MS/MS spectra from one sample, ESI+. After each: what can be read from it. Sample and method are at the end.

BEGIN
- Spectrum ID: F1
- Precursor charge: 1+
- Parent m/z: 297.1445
[110.0601,68] <C6H8NO+ (C8H13NO4 lost)>
[124.0757,109] <C7H10NO+ (C7H11NO4 lost)>
[145.1015,52] <C11H13+ (C3H8N2O5 lost)>
[147.0806,59] <C10H11O+ (C4H10N2O4 lost)>
[151.0868,59] <C8H11N2O+ (C6H10O4 lost)>
[164.0933,120]
[165.0973,143]
[190.1228,52] <C12H16NO+ (C2H5NO4 lost)>
[191.1057,51]
[233.1320,103]
[234.1123,77] <C13H16NO3+ (CH5NO2 lost)>
[235.1093,74]
[235.1452,59] <C13H19N2O2+ (CH2O3 lost)>
[251.1066,99]
[251.1405,90]
[261.1228,172] <C14H17N2O3+ (2 H2O lost)>
[262.1081,78] <C14H16NO4+ (H2O + NH3 lost)>
[279.0977,197]
[279.1338,385] <C14H19N2O4+ (H2O lost)>
[280.0825,56]
[280.1200,135]
[297.1447,999] <C14H21N2O5+ precursor>
END
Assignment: Composition C14H21N2O5+; not identified further. Confidence 0.97. tR 2.3 min.

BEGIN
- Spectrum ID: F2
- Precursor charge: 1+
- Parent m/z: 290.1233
[84.0446,45] <C4H6NO+>
[96.0444,61] <C5H6NO+ (C7H14O6 lost)>
[98.0601,62] <C5H8NO+ (C7H12O6 lost)>
[109.0283,29]
[126.0550,151] <C6H8NO2+ (C6H12O5 lost)>
[127.0390,31]
[138.0550,999] <C7H8NO2+ (C5H12O5 lost)>
[144.0656,206] <C6H10NO3+ (C6H10O4 lost)>
[163.0754,21]
[168.0657,149] <C8H10NO3+ (C4H10O4 lost)>
[186.0761,121] <C8H12NO4+ (C4H8O3 lost)>
[191.0700,27]
[209.0810,33]
[227.0911,21]
[237.0760,41] <C12H13O5+ (2 H2O + NH3 lost)>
[237.1126,25]
[255.0865,52] <C12H15O6+ (H2O + NH3 lost)>
[255.1230,23]
[273.0963,28]
END
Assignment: Composition C12H20NO7+; not identified further. Likely class: Organooxygen compounds. Confidence 1.00. tR 2.3 min.

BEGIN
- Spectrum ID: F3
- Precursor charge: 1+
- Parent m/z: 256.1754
[89.0598,999] <C4H9O2+ (C6H17NO4 lost)>
[133.0860,721] <C6H13O3+ (C4H13NO3 lost)>
[151.0968,69] <C6H15O4+ (C4H11NO2 lost)>
[177.1124,86] <C8H17O4+ (C2H9NO2 lost)>
[195.1232,53] <C8H19O5+ (C2H7NO lost)>
[238.1055,39]
[239.1492,759] <C10H23O6+ (NH3 lost)>
END
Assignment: Best structure, with high confidence: pentaethylene glycol, OCCOCCOCCOCCOCCO (C10H22O6, [M+NH4]+). Likely class: Organooxygen compounds. Confidence 0.91. tR 2.3 min.
Candidates for C10H22O6 [M+NH4]+, with the chance of each: pentaethylene glycol, OCCOCCOCCOCCOCCO: 91%; other: 9%

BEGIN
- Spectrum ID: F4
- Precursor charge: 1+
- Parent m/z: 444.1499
[213.0912,202] <C14H13O2+>
[227.1064,233] <C15H15O2+>
[229.0866,202] <C14H13O3+>
[255.1024,212] <C16H15O3+ (C3H11NO8 lost)>
[273.1129,210] <C16H17O4+ (C3H9NO7 lost)>
[299.0923,344] <C17H15O5+ (C2H11NO6 lost)>
[303.0872,231] <C16H15O6+ (C3H11NO5 lost)>
[317.1028,483] <C17H17O6+ (C2H9NO5 lost)>
[327.0861,294] <C18H15O6+ (CH11NO5 lost)>
[331.0824,226] <C17H15O7+ (C2H11NO4 lost)>
[345.0970,573] <C18H17O7+ (CH9NO4 lost)>
[345.1341,297]
[363.1081,776] <C18H19O8+ (CH7NO3 lost)>
[373.0895,401]
[373.1327,308]
[381.1221,304]
[391.1013,901]
[391.1423,258]
[409.0732,204]
[409.1133,999] <C19H21O10+ (H2O + NH3 lost)>
[427.1270,491]
[444.1529,210] <C19H26NO11+ precursor>
END
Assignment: C19H26NO11+; most likely C19H22O11 as [M+NH4]+. No structure assigned. Confidence 0.97. tR 2.4 min.

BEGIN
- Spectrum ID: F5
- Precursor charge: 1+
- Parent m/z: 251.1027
[88.0394,198] <C3H6NO2+ (C9H9NO2 lost)>
[91.0542,20]
[120.0809,318] <C8H10N+ (C4H5NO4 lost)>
[131.0855,26]
[146.0601,999] <C9H8NO+ (C3H7NO3 lost)>
[176.1071,41] <C11H14NO+ (CHNO3 lost)>
[206.1172,30]
[215.0828,43]
[233.0957,44]
[233.1310,76]
[234.1127,34]
[251.1030,143] <C12H15N2O4+ precursor>
END
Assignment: C12H15N2O4+; most likely C12H14N2O4 as [M+H]+. No structure assigned. Confidence 0.76. tR 2.5 min.
Candidates for C12H14N2O4 [M+H]+, with the chance of each: COC(=O)C(N)CC1(O)C(=O)Nc2ccccc21 (in silico): 10%; other: 90%

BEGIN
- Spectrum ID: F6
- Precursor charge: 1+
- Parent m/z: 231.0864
[79.0544,41] <C6H7+ (C4H8O6 lost)>
[81.0337,142] <C5H5O+ (C5H10O5 lost)>
[83.0494,31]
[86.0966,41]
[95.0492,39]
[107.0492,191] <C7H7O+ (C3H8O5 lost)>
[111.0441,56] <C6H7O2+ (C4H8O4 lost)>
[121.0648,71] <C8H9O+ (C2H6O5 lost)>
[123.0442,48] <C7H7O2+ (C3H8O4 lost)>
[125.0598,164] <C7H9O2+ (C3H6O4 lost)>
[127.0391,542] <C6H7O3+ (C4H8O3 lost)>
[131.0491,36]
[135.0441,238] <C8H7O2+ (C2H8O4 lost)>
[139.0754,33]
[149.0599,153] <C9H9O2+ (CH6O4 lost)>
[153.0547,999] <C8H9O3+ (C2H6O3 lost)>
[167.0703,305] <C9H11O3+ (CH2O2 + H2O lost)>
[169.0498,33]
[171.0653,426] <C8H11O4+ (C2H4O2 lost)>
[177.0546,43] <C10H9O3+ (3 H2O lost)>
[195.0653,690] <C10H11O4+ (2 H2O lost)>
[213.0761,86] <C10H13O5+ (H2O lost)>
END
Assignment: Composition C10H15O6+; not identified further. Confidence 1.00. tR 2.5 min.

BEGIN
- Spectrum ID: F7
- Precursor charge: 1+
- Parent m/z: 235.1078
[83.0494,67] <C5H7O+ (C7H8N2O2 lost)>
[87.0441,54] <C4H7O2+ (C8H8N2O lost)>
[103.0390,55] <C4H7O3+ (C8H8N2 lost)>
[109.0648,60] <C7H9O+ (C5H6N2O2 lost)>
[111.0442,103] <C6H7O2+ (C6H8N2O lost)>
[113.0597,346] <C6H9O2+ (C6H6N2O lost)>
[125.0596,55] <C7H9O2+ (C5H6N2O lost)>
[130.0652,194] <C9H8N+ (C3H7NO3 lost)>
[132.0445,83] <C8H6NO+ (C4H9NO2 lost)>
[147.0809,51] <C10H11O+ (C2H4N2O2 lost)>
[151.0872,67] <C8H11N2O+ (C4H4O2 lost)>
[157.0760,194] <C10H9N2+ (C2H6O3 lost)>
[158.0602,464] <C10H8NO+ (C2H7NO2 lost)>
[161.0711,484] <C9H9N2O+ (C3H6O2 lost)>
[161.0950,54]
[171.0659,51]
[175.0869,999] <C10H11N2O+ (C2H4O2 lost)>
[189.0916,53]
[203.0817,564] <C11H11N2O2+ (CH4O lost)>
[217.0982,407] <C12H13N2O2+ (H2O lost)>
[218.0813,90] <C12H12NO3+ (NH3 lost)>
[235.1087,955] <C12H15N2O3+ precursor>
END
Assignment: C12H15N2O3+; most likely C12H14N2O3 as [M+H]+. No structure assigned. Confidence 0.71. tR 2.5 min.

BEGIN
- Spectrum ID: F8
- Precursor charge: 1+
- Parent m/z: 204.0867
[83.0493,339] <C5H7O+ (C3H7NO4 lost)>
[109.0649,38]
[111.0441,999] <C6H7O2+ (C2H7NO3 lost)>
[126.0550,23]
[126.0915,22]
[129.0548,22]
[138.0551,22]
[144.1019,27]
[151.0756,21]
[169.0861,43]
[172.0970,24]
[186.1125,52]
END
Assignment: Composition C8H14NO5+; not identified further. Confidence 1.00. tR 2.5 min.

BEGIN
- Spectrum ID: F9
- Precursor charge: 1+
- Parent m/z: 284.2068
[87.0442,102] <C4H7O2+ (C8H23NO4 lost)>
[89.0598,633] <C4H9O2+ (C8H21NO4 lost)>
[99.0441,58] <C5H7O2+ (C7H23NO4 lost)>
[103.0390,280] <C4H7O3+ (C8H23NO3 lost)>
[103.0754,85] <C5H11O2+ (C7H19NO4 lost)>
[117.0548,36]
[119.0704,32]
[133.0860,588] <C6H13O3+ (C6H17NO3 lost)>
[147.0653,41] <C6H11O4+ (C6H19NO2 lost)>
[151.0966,48] <C6H15O4+ (C6H15NO2 lost)>
[177.1123,77]
[191.0915,34]
[195.1231,43] <C8H19O5+ (C4H11NO lost)>
[220.0964,39]
[221.1017,113]
[238.1070,47]
[239.1492,999] <C10H23O6+ (C2H7N lost)>
[248.0923,28]
[266.1020,69]
[266.1411,31]
[266.1756,100]
[267.1339,47]
END
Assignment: C12H30NO6+; most likely C12H26O6 as [M+NH4]+. No structure assigned. Confidence 0.90. tR 2.5 min.

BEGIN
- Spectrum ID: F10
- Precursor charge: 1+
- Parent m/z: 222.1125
[131.0889,27]
[147.0679,102] <C9H9NO+•>
[148.0755,38] <C9H10NO+ (C3H6O2 lost)>
[160.0759,15]
[161.0837,51]
[162.0900,18]
[169.0864,19]
[176.0718,18]
[176.1070,524] <C11H14NO+ (CH2O2 lost)>
[178.0859,30] <C10H12NO2+ (C2H4O lost)>
[189.0785,16]
[194.1169,17]
[204.0648,26]
[204.1021,705] <C12H14NO2+ (H2O lost)>
[204.1393,25]
[222.1126,999] <C12H16NO3+ precursor>
END
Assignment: C12H16NO3+; most likely C12H15NO3 as [M+H]+. No structure assigned. Confidence 0.91. tR 2.5 min.

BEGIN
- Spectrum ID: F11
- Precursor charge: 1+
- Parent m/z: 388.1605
[189.0904,230] <C12H13O2+ (C5H13NO7 lost)>
[201.0911,268] <C13H13O2+ (C4H13NO7 lost)>
[217.0855,284]
[243.1015,338] <C15H15O3+ (C2H11NO6 lost)>
[247.0968,258] <C14H15O4+ (C3H11NO5 lost)>
[261.0762,287] <C14H13O5+ (C3H13NO4 lost)>
[261.1122,395] <C15H17O4+ (C2H9NO5 lost)>
[271.0966,250] <C16H15O4+ (CH11NO5 lost)>
[279.0866,242] <C14H15O6+ (C3H11NO3 lost)>
[289.0708,358] <C15H13O6+ (C2H13NO3 lost)>
[289.1071,736] <C16H17O5+ (CH9NO4 lost)>
[307.0814,570] <C15H15O7+ (C2H11NO2 lost)>
[307.1176,589] <C16H19O6+ (CH7NO3 lost)>
[317.1024,486] <C17H17O6+ (H9NO3 lost)>
[325.0919,462] <C15H17O8+ (C2H9NO lost)>
[325.1291,220] <C16H21O7+ (CH5NO2 lost)>
[335.0758,538]
[335.1129,879] <C17H19O7+ (2 H2O + NH3 lost)>
[353.0867,961]
[353.1240,999] <C17H21O8+ (H2O + NH3 lost)>
[371.0915,391]
[371.1399,366]
END
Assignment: C17H26NO9+; most likely C17H22O9 as [M+NH4]+. No structure assigned. Confidence 0.98. tR 2.6 min.

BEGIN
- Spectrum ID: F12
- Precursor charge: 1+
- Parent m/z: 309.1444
[84.0809,67] <C5H10N+>
[124.0758,62] <C7H10NO+ (C8H11NO4 lost)>
[145.1009,40] <C11H13+ (C4H8N2O5 lost)>
[151.0616,64]
[157.1012,44] <C12H13+ (C3H8N2O5 lost)>
[204.1026,47] <C12H14NO2+ (C3H7NO3 lost)>
[215.1390,41]
[220.0973,40] <C12H14NO3+ (C3H7NO2 lost)>
[243.1710,39]
[245.1280,57] <C14H17N2O2+ (CH2O2 + H2O lost)>
[246.1130,90] <C14H16NO3+ (CH5NO2 lost)>
[247.1451,64] <C14H19N2O2+ (CH2O3 lost)>
[249.1242,47] <C13H17N2O3+ (C2H4O2 lost)>
[263.1015,50]
[263.1387,83] <C14H19N2O3+ (CH2O2 lost)>
[264.1219,51]
[273.1221,85]
[274.1072,66] <C15H16NO4+ (H2O + NH3 lost)>
[291.0975,148]
[291.1340,400] <C15H19N2O4+ (H2O lost)>
[292.1197,98]
[309.1452,999] <C15H21N2O5+ precursor>
END
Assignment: Composition C15H21N2O5+; not identified further. Confidence 0.99. tR 2.6 min.

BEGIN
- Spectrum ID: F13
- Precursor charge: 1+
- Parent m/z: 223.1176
[81.0700,32]
[87.0441,69] <C4H7O2+ (C5H12O4 lost)>
[89.0598,84] <C4H9O2+ (C5H10O4 lost)>
[99.0805,22]
[103.0390,999] <C4H7O3+ (C5H12O3 lost)>
[107.0703,39]
[117.0546,369] <C5H9O3+ (C4H10O3 lost)>
[147.0652,61] <C6H11O4+ (C3H8O2 lost)>
[149.0237,23]
END
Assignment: C9H19O6+; most likely C9H18O6 as [M+H]+. No structure assigned. Likely class: Carboxylic acids and derivatives. Confidence 0.99. tR 2.6 min.

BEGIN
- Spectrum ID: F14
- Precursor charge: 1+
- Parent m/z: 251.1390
[76.0395,61] <C2H6NO2+ (C11H13NO lost)>
[91.0543,27]
[120.0808,999] <C8H10N+ (C5H9NO3 lost)>
[131.0856,49] <C10H11+ (C3H8N2O3 lost)>
[132.0656,30]
[176.1071,125] <C11H14NO+ (C2H5NO2 lost)>
[188.1071,21]
[233.0922,32]
[233.1286,55] <C13H17N2O2+ (H2O lost)>
[251.1398,313] <C13H19N2O3+ precursor>
END
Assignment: C13H19N2O3+; most likely C13H18N2O3 as [M+H]+. No structure assigned. Likely class: Carboxylic acids and derivatives. Confidence 0.97. tR 2.6 min.
Candidates for C13H18N2O3 [M+H]+, with the chance of each: CC(C(=O)NCC(=O)O)C(N)Cc1ccccc1 (in silico): 13%; other: 87%

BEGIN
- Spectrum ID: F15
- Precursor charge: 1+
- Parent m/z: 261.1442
[84.0446,374] <C4H6NO+ (C7H15NO4 lost)>
[86.0604,28] <C4H8NO+ (C7H13NO4 lost)>
[86.0966,999] <C5H12N+ (C6H9NO5 lost)>
[95.0492,36]
[107.0493,25]
[109.0649,21]
[123.0806,32]
[130.0500,164] <C5H8NO3+ (C6H13NO2 lost)>
[132.1020,732] <C6H14NO2+ (C5H7NO3 lost)>
[142.0499,46] <C6H8NO3+ (C5H13NO2 lost)>
[152.1072,21] <C9H14NO+ (C2H7NO4 lost)>
[169.0860,35] <C9H13O3+ (C2H8N2O2 lost)>
[179.1064,32]
[197.1291,74]
[198.1124,195] <C10H16NO3+ (CH5NO2 lost)>
[207.1015,34]
[225.1118,21]
[243.1115,23]
[244.1180,193] <C11H18NO5+ (NH3 lost)>
[261.1444,91] <C11H21N2O5+ precursor>
END
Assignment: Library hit: gamma-Glutamylleucine; C11H20N2O5; [M+H]+; CC(C)CC(NC(=O)CCC(N)C(=O)O)C(=O)O. Regioisomers cannot be ruled out by MS2. (Organic acids and derivatives / Carboxylic acids and derivatives). tR 2.7 min.

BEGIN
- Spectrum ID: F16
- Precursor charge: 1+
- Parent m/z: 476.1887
[84.0445,68]
[96.0444,52]
[98.0601,57] <C5H8NO+>
[102.0549,63] <C4H8NO2+>
[114.0917,31]
[116.0706,70] <C5H10NO2+>
[126.0549,127] <C6H8NO2+>
[130.0498,86] <C5H8NO3+>
[138.0550,999] <C7H8NO2+>
[144.0656,206] <C6H10NO3+>
[148.0605,475] <C5H10NO4+>
[168.0657,236] <C8H10NO3+>
[186.0764,193] <C8H12NO4+>
[258.0968,31] <C11H16NO6+>
[291.1186,51]
[301.1396,361] <C13H21N2O6+ (C6H9NO5 lost)>
[329.1343,193] <C14H21N2O7+ (C5H9NO4 lost)>
[359.1133,32]
[377.1261,35]
[395.0874,30]
[405.1183,51]
[423.1360,50]
END
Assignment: [M+H]+ of C19H29N3O11. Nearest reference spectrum (anNAM)-Ae, CC(=O)NC1C2OCC(O2)C(O)C1OC(C)C(=O)NC(C)C(=O)NC(CCC(=O)O)C(=O)O; the fit is partial, so an isomer is as likely. tR 2.7 min.

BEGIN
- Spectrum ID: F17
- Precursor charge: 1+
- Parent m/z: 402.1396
[83.0493,354] <C5H7O+>
[87.0442,600] <C4H7O2+>
[89.0598,911] <C4H9O2+>
[99.0441,439] <C5H7O2+>
[111.0441,999] <C6H7O2+>
[129.0547,559] <C6H9O3+>
[133.0861,527] <C6H13O3+>
[155.0705,509] <C8H11O3+>
[275.0919,353] <C15H15O5+ (C2H9NO5 lost)>
[303.0870,440] <C16H15O6+ (CH9NO4 lost)>
[303.1233,367]
[321.0975,649] <C16H17O7+ (CH7NO3 lost)>
[321.1339,346]
[331.0812,293] <C17H15O7+ (H9NO3 lost)>
[331.1184,385]
[339.1084,514] <C16H19O8+ (CH5NO2 lost)>
[349.0923,828] <C17H17O8+ (2 H2O + NH3 lost)>
[349.1294,575]
[367.1028,977] <C17H19O9+ (H2O + NH3 lost)>
[367.1405,506]
[385.1096,445]
[385.2057,648]
END
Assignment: Composition C17H24NO10+; not identified further. Confidence 0.99. tR 2.7 min.

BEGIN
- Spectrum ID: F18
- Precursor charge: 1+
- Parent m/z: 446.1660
[87.0442,308] <C4H7O2+>
[89.0598,399] <C4H9O2+>
[99.0443,328] <C5H7O2+>
[111.0442,551] <C6H7O2+>
[114.0914,484]
[155.0704,539] <C8H11O3+>
[273.1126,289] <C16H17O4+ (C3H11NO7 lost)>
[301.1071,430] <C17H17O5+ (C2H11NO6 lost)>
[305.1024,281] <C16H17O6+ (C3H11NO5 lost)>
[319.0813,321] <C16H15O7+ (C3H13NO4 lost)>
[319.1180,412] <C17H19O6+ (C2H9NO5 lost)>
[329.1021,488] <C18H17O6+ (CH11NO5 lost)>
[347.0760,452] <C17H15O8+ (C2H13NO3 lost)>
[347.1128,806] <C18H19O7+ (CH9NO4 lost)>
[365.0860,539] <C17H17O9+ (C2H11NO2 lost)>
[365.1240,712] <C18H21O8+ (CH7NO3 lost)>
[375.1078,656] <C19H19O8+ (H9NO3 lost)>
[383.0927,436]
[393.0795,520]
[393.1188,999] <C19H21O9+ (2 H2O + NH3 lost)>
[411.0897,584]
[411.1368,825]
END
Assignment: Composition C19H28NO11+; not identified further. Confidence 0.99. tR 2.7 min.

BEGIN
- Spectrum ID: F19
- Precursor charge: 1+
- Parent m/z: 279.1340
[147.0918,999] <C9H11N2+ (C5H8O4 lost)>
[149.0233,25]
[216.1021,21]
[247.1082,21]
[261.1235,74] <C14H17N2O3+ (H2O lost)>
[262.1071,27]
[279.1349,298] <C14H19N2O4+ precursor>
END
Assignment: Composition C14H19N2O4+; not identified further. Likely class: Nucleoside and nucleotide analogues. Confidence 1.00. tR 2.8 min.

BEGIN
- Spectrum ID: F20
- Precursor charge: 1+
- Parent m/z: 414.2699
[88.0758,31] <C4H10NO+>
[89.0600,33] <C4H9O2+>
[114.0915,259] <C6H12NO+>
[132.1020,180] <C6H14NO2+>
[176.1284,37] <C8H18NO3+>
[220.1546,214] <C10H22NO4+ (C8H18O5 lost)>
[243.1015,23]
[264.1809,150] <C12H26NO5+ (C6H14O4 lost)>
[287.0923,30]
[315.0868,40]
[315.1235,37]
[333.0975,57]
[333.1345,37]
[343.1187,28]
[351.1086,42]
[361.0923,49]
[361.1292,53]
[379.1034,95]
[379.1407,56]
[397.1076,60]
[397.1555,26]
[414.2703,999] <C18H40NO9+ precursor>
END
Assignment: C18H40NO9+; most likely C18H39NO9 as [M+H]+. No structure assigned. Confidence 0.90. tR 2.8 min.

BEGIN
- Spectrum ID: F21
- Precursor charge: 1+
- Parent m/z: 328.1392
[87.0441,198] <C4H7O2+>
[89.0598,279] <C4H9O2+>
[99.0442,78] <C5H7O2+>
[103.0390,999] <C4H7O3+>
[103.0753,124] <C5H11O2+>
[133.0859,194] <C6H13O3+ (C9H9NO4 lost)>
[147.0653,97] <C6H11O4+ (C9H11NO3 lost)>
[163.0965,78] <C7H15O4+ (C8H7NO3 lost)>
[236.1279,81] <C13H18NO3+ (C2H4O4 lost)>
[247.0961,94] <C14H15O4+ (CH7NO3 lost)>
[264.1237,104] <C14H18NO4+ (CH2O2 + H2O lost)>
[265.1306,154] <C14H19NO4+•>
[268.1278,80]
[275.0914,77] <C15H15O5+ (2 H2O + NH3 lost)>
[283.1754,212]
[292.1197,140]
[293.1040,159]
[293.1390,71]
[310.0926,71]
[310.1312,276]
[311.1180,170]
[328.1433,241]
END
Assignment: C15H22NO7+; most likely C15H18O7 as [M+NH4]+. No structure assigned. Confidence 0.86. tR 2.8 min.

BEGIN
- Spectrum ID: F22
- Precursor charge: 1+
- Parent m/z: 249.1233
[152.0708,29]
[188.0939,40]
[203.1195,61]
[216.0895,82]
[231.1131,999] <C13H15N2O2+ (H2O lost)>
[249.1238,579] <C13H17N2O3+ precursor>
END
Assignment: Composition C13H17N2O3+; not identified further. Confidence 1.00. tR 2.9 min.

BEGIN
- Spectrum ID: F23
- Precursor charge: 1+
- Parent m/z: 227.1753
[83.0856,39]
[100.1120,999] <C6H14N+ (C6H9NO2 lost)>
[209.1648,335] <C12H21N2O+ (H2O lost)>
[227.1754,439] <C12H23N2O2+ precursor>
END
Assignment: Composition C12H23N2O2+; not identified further. Confidence 1.00. tR 2.9 min.

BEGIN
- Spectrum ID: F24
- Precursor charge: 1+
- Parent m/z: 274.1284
[81.0337,66] <C5H5O+ (C7H15NO5 lost)>
[83.0494,34]
[98.0600,38]
[111.0441,80] <C6H7O2+ (C6H13NO4 lost)>
[133.0647,38]
[139.0753,39]
[147.0804,75] <C10H11O+ (C2H9NO5 lost)>
[151.0755,167] <C9H11O2+ (C3H9NO4 lost)>
[161.0597,41] <C10H9O2+ (C2H11NO4 lost)>
[165.0908,43] <C10H13O2+ (C2H7NO4 lost)>
[175.0751,143] <C11H11O2+ (CH9NO4 lost)>
[179.0703,442] <C10H11O3+ (C2H9NO3 lost)>
[193.0861,177] <C11H13O3+ (CH7NO3 lost)>
[197.0809,999] <C10H13O4+ (C2H7NO2 lost)>
[203.0703,223] <C12H11O3+ (H9NO3 lost)>
[211.0957,41] <C11H15O4+ (CH5NO2 lost)>
[221.0811,468] <C12H13O4+ (2 H2O + NH3 lost)>
[221.1134,46]
[239.0916,779] <C12H15O5+ (H2O + NH3 lost)>
[239.1262,54]
[256.1168,53]
[257.1021,672] <C12H17O6+ (NH3 lost)>
END
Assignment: Composition C12H20NO6+; not identified further. Confidence 1.00. tR 2.9 min.

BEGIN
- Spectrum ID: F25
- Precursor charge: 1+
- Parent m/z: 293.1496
[95.0492,28] <C6H7O+ (C9H14N2O3 lost)>
[110.0602,29] <C6H8NO+ (C9H13NO3 lost)>
[122.0600,37] <C7H8NO+ (C8H13NO3 lost)>
[124.0757,29] <C7H10NO+ (C8H11NO3 lost)>
[131.0856,27] <C10H11+ (C5H10N2O4 lost)>
[137.0598,27] <C8H9O2+ (C7H12N2O2 lost)>
[147.0919,42] <C9H11N2+ (C6H10O4 lost)>
[206.1179,103] <C12H16NO2+ (C3H5NO2 lost)>
[215.0637,77]
[230.1173,27] <C14H16NO2+ (CH5NO2 lost)>
[231.1505,38]
[247.1072,39] <C13H15N2O3+ (C2H6O lost)>
[247.1459,76]
[248.1280,30] <C14H18NO3+ (CH3NO lost)>
[257.0734,94]
[257.1299,27]
[261.1251,39]
[275.0846,69]
[275.1052,47]
[275.1387,247] <C15H19N2O3+ (H2O lost)>
[276.1238,37] <C15H18NO4+ (NH3 lost)>
[293.1505,999] <C15H21N2O4+ precursor>
END
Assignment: Composition C15H21N2O4+; not identified further. Confidence 0.99. tR 2.9 min.

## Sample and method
Source given for the study: environmental samples
Acquired on: Q Exactive
Study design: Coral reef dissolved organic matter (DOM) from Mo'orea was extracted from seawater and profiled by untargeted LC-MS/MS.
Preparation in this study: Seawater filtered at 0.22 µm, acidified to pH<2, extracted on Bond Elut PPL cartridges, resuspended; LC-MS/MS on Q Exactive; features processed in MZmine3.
Material: seawater DOM (PPL extract)
Method: Q Exactive LC-MS/MS, PPL extract
Setting: coral reef, Mo'orea
Dataset: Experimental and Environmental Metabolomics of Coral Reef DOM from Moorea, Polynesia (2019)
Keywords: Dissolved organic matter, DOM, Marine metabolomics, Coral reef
